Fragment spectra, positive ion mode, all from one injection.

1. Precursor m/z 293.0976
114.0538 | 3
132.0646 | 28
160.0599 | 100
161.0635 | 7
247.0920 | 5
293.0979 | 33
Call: Best structure, with high confidence: EDTA, O=C(O)CN(CCN(CC(=O)O)CC(=O)O)CC(=O)O (C10H16N2O8, [M+H]+). Eluted at 0.3 min.
Peak assignments: 293.0979 = C10H17N2O8+ (precursor); 247.0920 = C9H15N2O6+ loss of CH2O2; 160.0599 = C6H10NO4+ (*CCN(CC(=O)O)CC(=O)O); 132.0646 = C5H10NO3+ loss of C5H7NO5
Ranked candidates for C10H16N2O8 [M+H]+: 94% EDTA, O=C(O)CN(CCN(CC(=O)O)CC(=O)O)CC(=O)O; 6% something else

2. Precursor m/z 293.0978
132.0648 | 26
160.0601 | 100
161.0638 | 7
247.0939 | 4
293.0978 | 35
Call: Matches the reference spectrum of EDTA. Formula C10H16N2O8, ion [M+H]+, structure C(C(=O)O)N(CCN(CC(=O)O)CC(=O)O)CC(=O)O. Isomers are not excluded. Eluted at 0.3 min.
Peak assignments: 293.0978 = C10H17N2O8+ (precursor); 247.0939 = C9H15N2O6+ loss of CH2O2; 160.0601 = C6H10NO4+ (*CCN(CC(=O)O)CC(=O)O); 132.0648 = C5H10NO3+ loss of C5H7NO5

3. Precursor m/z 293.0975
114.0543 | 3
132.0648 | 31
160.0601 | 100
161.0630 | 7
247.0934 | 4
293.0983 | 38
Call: Neutral formula C10H16N2O8 ([M+H]+); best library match EDTA, SMILES O=C(O)CN(CCN(CC(=O)O)CC(=O)O)CC(=O)O. Eluted at 0.3 min.
Peak assignments: 293.0983 = C10H17N2O8+ (precursor); 247.0934 = C9H15N2O6+ loss of CH2O2; 160.0601 = C6H10NO4+ (*CCN(CC(=O)O)CC(=O)O); 132.0648 = C5H10NO3+ loss of C5H7NO5; 114.0543 = C5H8NO2+ loss of C5H9NO6

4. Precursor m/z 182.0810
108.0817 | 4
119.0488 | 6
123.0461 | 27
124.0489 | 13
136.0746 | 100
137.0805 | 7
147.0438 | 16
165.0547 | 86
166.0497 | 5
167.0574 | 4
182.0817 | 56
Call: C9H11NO3, seen as [M+H]+. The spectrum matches Tyrosine, NC(Cc1ccc(O)cc1)C(=O)O (MSI level 2). Stereochemistry is not determined. Eluted at 0.4 min.
Peak assignments: 182.0817 = C9H12NO3+ (precursor); 165.0547 = C9H9O3+ loss of NH3; 147.0438 = C9H7O2+ loss of H2O + NH3; 136.0746 = C8H10NO+ loss of CH2O2; 119.0488 = C8H7O+ loss of CH5NO2

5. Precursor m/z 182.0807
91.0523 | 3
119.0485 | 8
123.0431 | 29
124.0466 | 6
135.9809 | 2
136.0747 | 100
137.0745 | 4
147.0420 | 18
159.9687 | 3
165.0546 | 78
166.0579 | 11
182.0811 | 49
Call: [M+H]+ of Tyrosine (C9H11NO3); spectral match. NC(Cc1ccc(O)cc1)C(=O)O No standard was run, so an isomer is possible. Eluted at 0.4 min.
Peak assignments: 182.0811 = C9H12NO3+ (precursor); 165.0546 = C9H9O3+ loss of NH3; 136.0747 = C8H10NO+ loss of CH2O2; 123.0431 = C7H7O2+ loss of C2H5NO; 119.0485 = C8H7O+ loss of CH5NO2

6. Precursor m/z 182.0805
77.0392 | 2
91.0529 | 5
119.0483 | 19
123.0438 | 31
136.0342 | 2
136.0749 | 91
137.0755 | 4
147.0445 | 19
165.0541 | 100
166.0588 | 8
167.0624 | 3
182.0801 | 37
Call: Neutral formula C9H11NO3 ([M+H]+); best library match Tyrosine, SMILES NC(Cc1ccc(O)cc1)C(=O)O. Eluted at 0.4 min.
Peak assignments: 182.0801 = C9H12NO3+ (precursor); 165.0541 = C9H9O3+ loss of NH3; 147.0445 = C9H7O2+ loss of H2O + NH3; 136.0749 = C8H10NO+ loss of CH2O2; 123.0438 = C7H7O2+ loss of C2H5NO; 119.0483 = C8H7O+ loss of CH5NO2

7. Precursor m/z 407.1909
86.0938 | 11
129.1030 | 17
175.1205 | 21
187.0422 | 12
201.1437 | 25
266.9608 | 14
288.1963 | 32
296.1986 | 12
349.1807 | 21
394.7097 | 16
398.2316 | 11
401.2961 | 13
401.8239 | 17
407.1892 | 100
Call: No annotation. Eluted at 2.4 min.

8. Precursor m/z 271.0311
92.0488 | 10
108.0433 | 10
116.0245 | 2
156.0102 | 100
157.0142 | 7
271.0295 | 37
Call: sulfamethizole, C9H10N4O2S2, [M+H]+, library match (level 2). SMILES n1nc(C)sc1NS(=O)(=O)c1ccc(N)cc1. Eluted at 2.5 min.
Peak assignments: 271.0295 = C9H11N4O2S2+ (precursor); 108.0433 = C6H6NO+ loss of C3H5N3OS2; 92.0488 = C6H6N+ (*c1ccc(N)cc1)

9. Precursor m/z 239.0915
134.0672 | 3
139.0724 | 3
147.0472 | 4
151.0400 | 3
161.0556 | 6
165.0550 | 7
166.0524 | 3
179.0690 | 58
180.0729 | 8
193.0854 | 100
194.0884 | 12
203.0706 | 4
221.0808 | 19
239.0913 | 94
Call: Likely formula C12H14O5 ([M+H]+, ion C12H15O5+). Eluted at 2.7 min.
Peak assignments: 239.0913 = C12H15O5+ (precursor); 221.0808 = C12H13O4+ loss of H2O; 193.0854 = C11H13O3+ loss of CH2O2; 179.0690 = C10H11O3+ loss of C2H4O2; 165.0550 = C9H9O3+ loss of C3H6O2
Ranked candidates for C12H14O5 [M+H]+: 35% 3-carboxy-4-methyl-5-propylene-2-furanpropanoic acid, CC=Cc1oc(CCC(=O)O)c(C(=O)O)c1C; 14% 3,4-dimethyl-5-carboxyethyl-2-furanacrylic acid, Cc1c(C=CC(=O)O)oc(CCC(=O)O)c1C; 4% CC1=CC(=O)C(CC(=O)O)(CC(=O)O)C(C)=C1; 3% CC1=CC=C(C)C(CC(=O)O)(CC(=O)O)C1=O; 44% something else

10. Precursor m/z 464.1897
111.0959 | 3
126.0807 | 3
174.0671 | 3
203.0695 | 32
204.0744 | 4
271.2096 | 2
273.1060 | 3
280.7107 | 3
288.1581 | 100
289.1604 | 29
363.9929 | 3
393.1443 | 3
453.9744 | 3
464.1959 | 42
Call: Likely formula C23H29NO9 ([M+H]+, ion C23H30NO9+). Eluted at 3.0 min.
Peak assignments: 464.1959 = C23H30NO9+ (precursor); 288.1581 = C17H22NO3+ loss of C6H8O6; 203.0695 = C12H11O3+
Ranked candidates for C23H29NO9 [M+H]+: 20% COc1cc(C=CC=CC(=O)N2CCCCC2)ccc1OC1OC(C(=O)O)C(O)C(O)C1O (in silico); 80% something else

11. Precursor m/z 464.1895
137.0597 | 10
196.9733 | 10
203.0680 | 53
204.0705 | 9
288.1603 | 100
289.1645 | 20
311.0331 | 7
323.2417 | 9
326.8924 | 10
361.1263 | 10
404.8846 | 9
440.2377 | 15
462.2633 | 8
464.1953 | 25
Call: Likely formula C23H29NO9 ([M+H]+, ion C23H30NO9+). Likely class: Organooxygen compounds. Eluted at 3.1 min.
Peak assignments: 464.1953 = C23H30NO9+ (precursor); 361.1263 = C19H21O7+ loss of C4H9NO2; 288.1603 = C17H22NO3+ loss of C6H8O6; 203.0680 = C12H11O3+; 137.0597 = C8H9O2+
Ranked candidates for C23H29NO9 [M+H]+: 20% COc1cc(C=CC=CC(=O)N2CCCCC2)ccc1OC1OC(C(=O)O)C(O)C(O)C1O (in silico); 80% something else

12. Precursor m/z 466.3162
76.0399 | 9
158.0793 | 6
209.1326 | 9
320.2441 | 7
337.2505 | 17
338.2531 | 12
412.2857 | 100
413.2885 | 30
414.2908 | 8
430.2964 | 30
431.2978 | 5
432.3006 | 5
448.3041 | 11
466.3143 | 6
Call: Formula C26H43NO6, ion [M+H]+. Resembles glycocholic acid (CC(CCC(=O)NCC(=O)O)C1CCC2C3C(O)CC4CC(O)CCC4(C)C3CC(O)C12C) but not peak for peak; possibly an isomer. Eluted at 3.4 min.
Peak assignments: 466.3143 = C26H44NO6+ (precursor); 448.3041 = C26H42NO5+ loss of H2O; 430.2964 = C26H40NO4+ loss of 2 H2O; 412.2857 = C26H38NO3+ loss of 3 H2O; 338.2531 = C16H36NO6+ loss of C10H8; 337.2505 = C24H33O+ loss of C2H11NO5; 320.2441 = C16H34NO5+ loss of C10H10O; 209.1326 = C16H17+; 158.0793 = C7H12NO3+

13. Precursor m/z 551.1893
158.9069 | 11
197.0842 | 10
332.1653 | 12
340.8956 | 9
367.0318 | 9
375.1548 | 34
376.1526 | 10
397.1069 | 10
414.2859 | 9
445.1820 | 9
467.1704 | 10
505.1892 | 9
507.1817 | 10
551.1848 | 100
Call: No annotation. Eluted at 3.6 min.

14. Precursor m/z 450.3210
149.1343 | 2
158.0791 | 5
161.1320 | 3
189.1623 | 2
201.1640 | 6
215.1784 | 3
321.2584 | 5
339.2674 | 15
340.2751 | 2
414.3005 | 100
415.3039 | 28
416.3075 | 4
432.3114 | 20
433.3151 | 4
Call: [M+H]+, C26H43NO5, CC(CCC(=O)NCC(=O)O)C1CCC2C3C(O)CC4CC(O)CCC4(C)C3CCC12C, Glycoursodeoxycholic acid [level 2] Could also be Glycohyodeoxycholic acid (CC(CCC(=O)NCC(=O)O)C1CCC2C3CC(O)C4CC(O)CCC4(C)C3CCC12C). Eluted at 3.7 min.
Peak assignments: 432.3114 = C26H42NO4+ loss of H2O; 414.3005 = C26H40NO3+ loss of 2 H2O; 339.2674 = C24H35O+ loss of C2H9NO4; 321.2584 = C24H33+ loss of C2H11NO5; 215.1784 = C16H23+; 201.1640 = C15H21+

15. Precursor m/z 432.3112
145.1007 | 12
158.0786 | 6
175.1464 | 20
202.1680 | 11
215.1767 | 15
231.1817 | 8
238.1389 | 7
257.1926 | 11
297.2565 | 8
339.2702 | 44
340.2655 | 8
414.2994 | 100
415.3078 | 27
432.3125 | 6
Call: Ion formula C26H42NO4+; adduct and structure open. Eluted at 3.7 min.
Peak assignments: 432.3125 = C26H42NO4+ (precursor); 414.2994 = C26H40NO3+ loss of H2O; 340.2655 = C23H34NO+ loss of C3H8O3; 339.2702 = C24H35O+ loss of C2H7NO3; 297.2565 = C22H33+ loss of C4H9NO4; 257.1926 = C18H25O+ loss of C8H17NO3; 175.1464 = C13H19+; 145.1007 = C11H13+

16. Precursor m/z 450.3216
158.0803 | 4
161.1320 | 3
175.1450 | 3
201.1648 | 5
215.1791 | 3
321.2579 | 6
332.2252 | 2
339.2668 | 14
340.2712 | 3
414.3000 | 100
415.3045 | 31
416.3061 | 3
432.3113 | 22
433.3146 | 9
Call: Putatively Glycoursodeoxycholic acid (C26H43NO5, [M+H]+): C1CC2(C)C(CC1O)CC(O)C1C2CCC2(C)C(C(C)CCC(=O)NCC(=O)O)CCC12 Alternative with the same formula: Glycohyodeoxycholic acid (CC(CCC(=O)NCC(=O)O)C1CCC2C3CC(O)C4CC(O)CCC4(C)C3CCC12C). Eluted at 3.7 min.
Peak assignments: 432.3113 = C26H42NO4+ loss of H2O; 414.3000 = C26H40NO3+ loss of 2 H2O; 339.2668 = C24H35O+ loss of C2H9NO4; 321.2579 = C24H33+ loss of C2H11NO5; 215.1791 = C16H23+; 201.1648 = C15H21+; 161.1320 = C12H17+; 158.0803 = C7H12NO3+

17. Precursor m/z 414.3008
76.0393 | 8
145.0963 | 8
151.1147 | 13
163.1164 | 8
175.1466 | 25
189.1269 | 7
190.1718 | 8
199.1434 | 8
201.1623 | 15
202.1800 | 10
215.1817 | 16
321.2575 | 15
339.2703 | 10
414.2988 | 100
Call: Ion formula C26H40NO3+; adduct and structure open. Likely class: Steroids and steroid derivatives. May be an in-source fragment. Eluted at 3.7 min.
Peak assignments: 414.2988 = C26H40NO3+ (precursor); 339.2703 = C24H35O+ loss of C2H5NO2; 321.2575 = C24H33+ loss of C2H7NO3; 215.1817 = C16H23+ loss of C10H17NO3; 202.1800 = C11H24NO2+; 201.1623 = C15H21+; 189.1269 = C13H17O+; 175.1466 = C13H19+; 76.0393 = C2H6NO2+

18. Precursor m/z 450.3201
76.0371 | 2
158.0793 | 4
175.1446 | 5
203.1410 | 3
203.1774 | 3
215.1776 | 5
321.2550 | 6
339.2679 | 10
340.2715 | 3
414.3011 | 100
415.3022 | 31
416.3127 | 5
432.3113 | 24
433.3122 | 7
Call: Level 2: Glycoursodeoxycholic acid | C26H43NO5 | [M+H]+ | OC(=O)CNC(=O)CCC(C)C1CCC2C3C(O)CC4CC(O)CCC4(C)C3CCC12C Could also be Glycohyodeoxycholic acid (CC(CCC(=O)NCC(=O)O)C1CCC2C3CC(O)C4CC(O)CCC4(C)C3CCC12C). Eluted at 3.8 min.
Peak assignments: 432.3113 = C26H42NO4+ loss of H2O; 414.3011 = C26H40NO3+ loss of 2 H2O; 339.2679 = C24H35O+ loss of C2H9NO4; 321.2550 = C24H33+ loss of C2H11NO5; 215.1776 = C16H23+

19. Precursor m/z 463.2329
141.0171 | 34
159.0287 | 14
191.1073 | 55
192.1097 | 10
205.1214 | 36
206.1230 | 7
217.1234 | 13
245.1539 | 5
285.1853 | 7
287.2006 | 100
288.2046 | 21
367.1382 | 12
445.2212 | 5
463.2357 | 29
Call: Ion formula C25H35O8+; adduct and structure open. Eluted at 3.8 min.
Peak assignments: 463.2357 = C25H35O8+ (precursor); 445.2212 = C25H33O7+ loss of H2O; 367.1382 = C18H23O8+ loss of C7H12; 287.2006 = C19H27O2+ loss of C6H8O6; 285.1853 = C19H25O2+ loss of C6H10O6; 245.1539 = C16H21O2+; 217.1234 = C14H17O2+; 205.1214 = C13H17O2+; 191.1073 = C12H15O2+; 159.0287 = C6H7O5+; 141.0171 = C6H5O4+

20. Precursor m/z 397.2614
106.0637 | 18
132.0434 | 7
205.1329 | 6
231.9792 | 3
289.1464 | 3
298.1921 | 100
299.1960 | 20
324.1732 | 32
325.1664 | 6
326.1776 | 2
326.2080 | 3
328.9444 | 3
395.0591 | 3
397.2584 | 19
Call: Likely formula C23H32N4O2 ([M+H]+, ion C23H33N4O2+). Eluted at 4.0 min.
Peak assignments: 397.2584 = C23H33N4O2+ (precursor); 325.1664 = C18H21N4O2+ loss of C5H12; 324.1732 = C19H22N3O2+ loss of C4H11N; 298.1921 = C18H24N3O+ loss of C5H9NO; 205.1329 = C12H17N2O+ loss of C11H16N2O; 132.0434 = C8H6NO+; 106.0637 = C7H8N+
Ranked candidates for C23H32N4O2 [M+H]+: 52% CCCCNC(=O)Nc1ccc(Cc2ccc(NC(=O)NCCCC)cc2)cc1; 13% CC(C)CNC(=O)Nc1ccc(Cc2ccc(NC(=O)NCC(C)C)cc2)cc1; 35% something else

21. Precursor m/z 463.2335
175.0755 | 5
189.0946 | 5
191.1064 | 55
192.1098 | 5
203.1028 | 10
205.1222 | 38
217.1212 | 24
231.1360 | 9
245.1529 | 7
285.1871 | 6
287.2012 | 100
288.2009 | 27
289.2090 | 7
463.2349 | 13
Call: Ion formula C25H35O8+; adduct and structure open. Eluted at 4.1 min.
Peak assignments: 463.2349 = C25H35O8+ (precursor); 287.2012 = C19H27O2+ loss of C6H8O6; 285.1871 = C19H25O2+ loss of C6H10O6; 245.1529 = C16H21O2+; 231.1360 = C15H19O2+; 217.1212 = C14H17O2+; 205.1222 = C13H17O2+; 191.1064 = C12H15O2+; 175.0755 = C11H11O2+

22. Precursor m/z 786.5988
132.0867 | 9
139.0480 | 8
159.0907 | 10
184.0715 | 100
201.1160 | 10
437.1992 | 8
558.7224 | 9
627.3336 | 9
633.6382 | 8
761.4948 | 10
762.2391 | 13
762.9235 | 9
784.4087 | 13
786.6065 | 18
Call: [M+H]+ of PC 36:2, C44H84NO8P (rule-based lipid annotation). Sum composition; the individual chains are not resolved. Eluted at 4.1 min.
Peak assignments: 786.6065 = C44H85NO8P+ (precursor); 184.0715 = C5H15NO4P+

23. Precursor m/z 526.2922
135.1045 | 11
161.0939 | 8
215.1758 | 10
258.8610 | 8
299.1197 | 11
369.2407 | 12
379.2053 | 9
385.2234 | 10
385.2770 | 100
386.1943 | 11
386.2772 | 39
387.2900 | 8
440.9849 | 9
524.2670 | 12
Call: Level 3: LPE 22:6 | C27H44NO7P | [M+H]+. Double-bond position and branching are not determined. Eluted at 4.2 min.
Peak assignments: 387.2900 = C25H39O3+ loss of C2H6NO4P; 385.2770 = C25H37O3+ loss of C2H8NO4P; 379.2053 = C21H32O4P+ loss of C6H13NO3

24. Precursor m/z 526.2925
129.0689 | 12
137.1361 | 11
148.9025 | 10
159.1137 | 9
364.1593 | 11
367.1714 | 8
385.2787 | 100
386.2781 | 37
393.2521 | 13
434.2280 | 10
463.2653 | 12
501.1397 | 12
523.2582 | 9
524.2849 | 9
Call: Level 3: LPE 22:6 | C27H44NO7P | [M+H]+. Eluted at 4.2 min.
Peak assignments: 434.2280 = C20H37NO7P+ loss of C7H8; 393.2521 = C23H38O3P+ loss of C4H7NO4; 386.2781 = C21H41NO3P+ loss of C6H4O4; 129.0689 = C10H9+

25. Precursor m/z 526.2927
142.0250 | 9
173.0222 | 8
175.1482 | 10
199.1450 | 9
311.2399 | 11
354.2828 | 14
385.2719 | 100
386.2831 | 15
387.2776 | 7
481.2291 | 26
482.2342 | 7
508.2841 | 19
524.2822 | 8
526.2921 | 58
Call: Fragments are those of a lysophosphatidylethanolamine. Mass fits LPE 22:6, C27H44NO7P, as [M+H]+. Double-bond position and branching are not determined. Eluted at 4.2 min.
Peak assignments: 526.2921 = C27H45NO7P+ (precursor); 508.2841 = C27H43NO6P+ loss of H2O; 386.2831 = C21H41NO3P+ loss of C6H4O4; 354.2828 = C24H36NO+ loss of C3H9O6P; 311.2399 = C22H31O+; 175.1482 = C13H19+; 142.0250 = C2H9NO4P+

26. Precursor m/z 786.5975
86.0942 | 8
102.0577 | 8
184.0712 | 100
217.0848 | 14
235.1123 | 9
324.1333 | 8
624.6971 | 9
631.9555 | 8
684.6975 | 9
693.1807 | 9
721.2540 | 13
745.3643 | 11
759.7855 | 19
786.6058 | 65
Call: Lipid: PC 36:2 (C44H84NO8P, [M+H]+). Sum composition; the individual chains are not resolved. Eluted at 4.3 min.
Peak assignments: 786.6058 = C44H85NO8P+ (precursor); 235.1123 = C17H15O+; 184.0712 = C5H15NO4P+

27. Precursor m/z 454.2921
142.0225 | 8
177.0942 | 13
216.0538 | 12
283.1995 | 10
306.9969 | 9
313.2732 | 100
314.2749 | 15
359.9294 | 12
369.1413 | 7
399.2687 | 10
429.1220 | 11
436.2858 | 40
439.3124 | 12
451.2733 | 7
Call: Fragments are those of a lysophosphatidylethanolamine. Mass fits LPE 16:0, C21H44NO7P, as [M+H]+. Branching and the place of the chain on the backbone are not determined. Eluted at 4.3 min.
Peak assignments: 436.2858 = C21H43NO6P+ loss of H2O; 313.2732 = C19H37O3+ loss of C2H8NO4P

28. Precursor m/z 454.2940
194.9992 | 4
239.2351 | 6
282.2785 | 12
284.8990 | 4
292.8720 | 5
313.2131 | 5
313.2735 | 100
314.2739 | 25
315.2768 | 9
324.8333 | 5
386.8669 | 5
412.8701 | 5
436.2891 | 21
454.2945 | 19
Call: Level 3: LPE 16:0 | C21H44NO7P | [M+H]+. Eluted at 4.3 min.
Peak assignments: 454.2945 = C21H45NO7P+ (precursor); 313.2735 = C19H37O3+ loss of C2H8NO4P; 313.2131 = C14H34O5P+ loss of C7H11NO2; 282.2785 = C18H36NO+ loss of C3H9O6P; 239.2351 = C16H31O+

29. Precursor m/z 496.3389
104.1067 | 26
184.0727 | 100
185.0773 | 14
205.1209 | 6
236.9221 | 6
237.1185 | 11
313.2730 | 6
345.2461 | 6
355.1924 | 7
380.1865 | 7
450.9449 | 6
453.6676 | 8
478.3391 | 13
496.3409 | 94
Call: [M+H]+ of LPC 16:0, C24H50NO7P (rule-based lipid annotation). Eluted at 4.4 min.
Peak assignments: 496.3409 = C24H51NO7P+ (precursor); 345.2461 = C22H33O3+ loss of C2H18NO4P; 313.2730 = C19H37O3+ loss of C5H14NO4P; 205.1209 = C13H17O2+; 184.0727 = C5H15NO4P+; 104.1067 = C5H14NO+

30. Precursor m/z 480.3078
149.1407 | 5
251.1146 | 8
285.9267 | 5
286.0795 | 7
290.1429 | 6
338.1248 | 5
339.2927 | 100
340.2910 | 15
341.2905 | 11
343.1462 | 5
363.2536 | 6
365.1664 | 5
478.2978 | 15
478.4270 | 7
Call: Fragments are those of a lysophosphatidylethanolamine. Mass fits LPE 18:1, C23H46NO7P, as [M+H]+. Eluted at 4.4 min.
Peak assignments: 363.2536 = C22H35O4+ loss of CH12NO3P; 339.2927 = C21H39O3+ loss of C2H8NO4P

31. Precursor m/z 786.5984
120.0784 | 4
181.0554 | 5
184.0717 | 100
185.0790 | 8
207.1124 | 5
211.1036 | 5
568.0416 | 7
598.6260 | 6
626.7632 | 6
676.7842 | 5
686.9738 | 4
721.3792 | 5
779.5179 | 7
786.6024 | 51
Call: Level 3: PC 36:2 | C44H84NO8P | [M+H]+. Eluted at 4.4 min.
Peak assignments: 786.6024 = C44H85NO8P+ (precursor); 598.6260 = C42H80N+ loss of C2H5O8P; 207.1124 = C9H20O3P+; 185.0790 = C9H13O4+; 184.0717 = C5H15NO4P+

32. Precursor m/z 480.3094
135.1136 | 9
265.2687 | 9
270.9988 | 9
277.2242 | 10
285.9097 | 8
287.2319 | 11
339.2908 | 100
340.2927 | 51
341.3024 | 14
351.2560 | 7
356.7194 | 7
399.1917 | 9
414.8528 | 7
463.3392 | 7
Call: Lipid: LPE 18:1 (C23H46NO7P, [M+H]+). The chain is known only by its carbons and double bonds. Eluted at 4.4 min.
Peak assignments: 351.2560 = C21H35O4+ loss of C2H12NO3P; 341.3024 = C21H41O3+ loss of C2H6NO4P; 339.2908 = C21H39O3+ loss of C2H8NO4P

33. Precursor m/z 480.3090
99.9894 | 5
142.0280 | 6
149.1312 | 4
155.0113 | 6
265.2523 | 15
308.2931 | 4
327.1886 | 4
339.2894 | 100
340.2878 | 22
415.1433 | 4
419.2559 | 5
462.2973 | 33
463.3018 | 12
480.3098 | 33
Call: Fragments are those of a lysophosphatidylethanolamine. Mass fits LPE 18:1, C23H46NO7P, as [M+H]+. The chain is known only by its carbons and double bonds. Eluted at 4.4 min.
Peak assignments: 480.3098 = C23H47NO7P+ (precursor); 462.2973 = C23H45NO6P+ loss of H2O; 419.2559 = C21H40O6P+ loss of C2H7NO; 340.2878 = C20H38NO3+ loss of C3H9O4P; 339.2894 = C21H39O3+ loss of C2H8NO4P; 265.2523 = C18H33O+

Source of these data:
Sample origin: Homo sapiens
MS platform: maXis
Preparation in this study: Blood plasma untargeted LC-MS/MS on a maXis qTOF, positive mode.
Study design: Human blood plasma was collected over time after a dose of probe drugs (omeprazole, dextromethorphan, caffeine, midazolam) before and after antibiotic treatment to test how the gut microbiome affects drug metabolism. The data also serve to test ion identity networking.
Sample metadata: time: 030 min after dosing; treatment: probe drugs (omeprazole, dextromethorphan, caffeine, midazolam); method: LC-MS/MS positive mode maXis; clinical group: after antibiotics; material: blood plasma
Data set: INN - Drug Metabolism Blood
Tags: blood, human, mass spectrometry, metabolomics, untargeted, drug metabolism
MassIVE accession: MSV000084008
